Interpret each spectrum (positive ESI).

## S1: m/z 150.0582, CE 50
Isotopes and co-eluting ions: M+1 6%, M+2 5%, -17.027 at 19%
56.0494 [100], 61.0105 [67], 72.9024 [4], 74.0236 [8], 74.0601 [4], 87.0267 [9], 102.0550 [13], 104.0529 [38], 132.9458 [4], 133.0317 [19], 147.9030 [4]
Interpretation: Level 2: Methionine | C5H11NO2S | [M+H]+ | CSCCC(N)C(=O)O. It comes off at 659 s.
Fragment ions: 56.0494: C3H6N+ (C2H6O2S lost) | 61.0105: C2H5S+ (C3H7NO2 lost) | 74.0236: C2H4NO2+ (C3H8S lost) | 74.0601: C3H8NO+ (C2H4OS lost) | 87.0267: C4H7S+ (CH5NO2 lost) | 102.0550: C4H8NO2+ (CH4S lost) | 104.0529: C4H10NS+ (CH2O2 lost) | 133.0317: C5H9O2S+ (NH3 lost)

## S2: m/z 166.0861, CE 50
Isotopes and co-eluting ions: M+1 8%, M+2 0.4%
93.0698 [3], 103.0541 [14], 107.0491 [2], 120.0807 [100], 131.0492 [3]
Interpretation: Phenylalanine, C9H11NO2, [M+H]+, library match (level 2). SMILES NC(Cc1ccccc1)C(=O)O. It comes off at 659 s.
Fragment ions: 93.0698: C7H9+ (C2H3NO2 lost) | 103.0541: C8H7+ (CH5NO2 lost) | 107.0491: C7H7O+ (C2H5NO lost) | 120.0807: C8H10N+ (CH2O2 lost) | 131.0492: C9H7O+ (H2O + NH3 lost)

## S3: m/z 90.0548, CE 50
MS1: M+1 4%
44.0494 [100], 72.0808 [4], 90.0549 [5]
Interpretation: Ion formula C3H8NO2+; adduct and structure open. It comes off at 659 s.
Chance of each structure for C3H7NO2 [M+H]+: Alanine, CC(N)C(=O)O: 26% | Sarcosine, CNCC(=O)O: 4% | beta-Alanine, NCCC(=O)O: 4% | none of these: 66%
Fragment ions: 44.0494: C2H6N+ (CH2O2 lost) | 90.0549: precursor

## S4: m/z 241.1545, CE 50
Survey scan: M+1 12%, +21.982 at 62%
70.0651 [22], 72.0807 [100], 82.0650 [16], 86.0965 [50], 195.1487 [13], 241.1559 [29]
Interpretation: Ion formula C12H21N2O3+; adduct and structure open. It comes off at 659 s.
Fragment ions: 70.0651: C4H8N+ | 72.0807: C4H10N+ | 82.0650: C5H8N+ | 86.0965: C5H12N+ | 195.1487: C11H19N2O+ (CH2O2 lost) | 241.1559: precursor

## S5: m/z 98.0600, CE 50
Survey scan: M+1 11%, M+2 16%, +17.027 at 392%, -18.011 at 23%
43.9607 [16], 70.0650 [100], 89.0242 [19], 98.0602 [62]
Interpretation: Ion formula C5H8NO+; adduct and structure open. It comes off at 659 s.
Fragment ions: 70.0650: C4H8N+ (CO lost) | 98.0602: precursor

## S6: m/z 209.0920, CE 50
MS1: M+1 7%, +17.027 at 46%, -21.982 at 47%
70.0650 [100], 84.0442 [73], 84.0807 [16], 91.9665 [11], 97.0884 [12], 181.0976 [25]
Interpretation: Ion formula C10H13N2O3+; adduct and structure open. Likely class: Carboxylic acids and derivatives. It comes off at 658 s.
Chance of each structure: 1,7-diazatricyclo[7.3.0.03,7]dodecane-2,6,8-trione, O=C1C2CCC(=O)N2C(=O)C2CCCN12 as [M+H]+: 21% | Cyclo(Pro-Glu), O=C(O)CCC1NC(=O)C2CCCN2C1=O as [M+H-H2O]+: 10% | PyroGlu-Pro, O=C1CCC(C(=O)N2CCCC2C(=O)O)N1 as [M+H-H2O]+: 6% | none of these: 63%
Fragment ions: 70.0650: C4H8N+ | 84.0442: C4H6NO+ | 84.0807: C5H10N+ | 181.0976: C9H13N2O2+ (CO lost)

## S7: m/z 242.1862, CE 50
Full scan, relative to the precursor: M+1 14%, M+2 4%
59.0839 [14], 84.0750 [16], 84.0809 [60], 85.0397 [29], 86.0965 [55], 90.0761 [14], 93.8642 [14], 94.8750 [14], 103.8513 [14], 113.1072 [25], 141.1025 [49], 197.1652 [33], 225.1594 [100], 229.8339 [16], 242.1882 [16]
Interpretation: Ion C12H24N3O2+, likely [M+H]+ of C12H23N3O2; structure open. It comes off at 659 s.
Chance of each structure for C12H23N3O2 [M+H]+: 3-(4-aminobutyl)-6-(2-methylpropyl)piperazine-2,5-dione, CC(C)CC1NC(=O)C(CCCCN)NC1=O: 34% | 3-(4-aminobutyl)-6-[(2S)-butan-2-yl]piperazine-2,5-dione, CCC(C)C1NC(=O)C(CCCCN)NC1=O (in silico): 12% | none of these: 54%
Fragment ions: 84.0809: C5H10N+ | 85.0397: C3H5N2O+ | 86.0965: C5H12N+ | 113.1072: C6H13N2+ | 141.1025: C7H13N2O+ | 197.1652: C11H21N2O+ (CH3NO lost) | 225.1594: C12H21N2O2+ (NH3 lost) | 242.1882: precursor

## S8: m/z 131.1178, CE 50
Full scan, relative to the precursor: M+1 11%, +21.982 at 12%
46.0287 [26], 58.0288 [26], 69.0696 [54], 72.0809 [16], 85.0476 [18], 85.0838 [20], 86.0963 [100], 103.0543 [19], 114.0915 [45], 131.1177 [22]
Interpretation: Ion C6H15N2O+, likely [M+H]+ of C6H14N2O; structure open. It comes off at 659 s.
Chance of each structure for C6H14N2O [M+H]+: N-(5-aminopentyl)formamide, NCCCCCNC=O: 45% | none of these: 55%
Fragment ions: 46.0287: CH4NO+ (C5H11N lost) | 58.0288: C2H4NO+ (C4H11N lost) | 69.0696: C5H9+ (CH6N2O lost) | 72.0809: C4H10N+ (C2H5NO lost) | 86.0963: C5H12N+ (CH3NO lost) | 114.0915: C6H12NO+ (NH3 lost) | 131.1177: precursor

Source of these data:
MS platform: Thermo Orbitrap Exploris 240
Sample: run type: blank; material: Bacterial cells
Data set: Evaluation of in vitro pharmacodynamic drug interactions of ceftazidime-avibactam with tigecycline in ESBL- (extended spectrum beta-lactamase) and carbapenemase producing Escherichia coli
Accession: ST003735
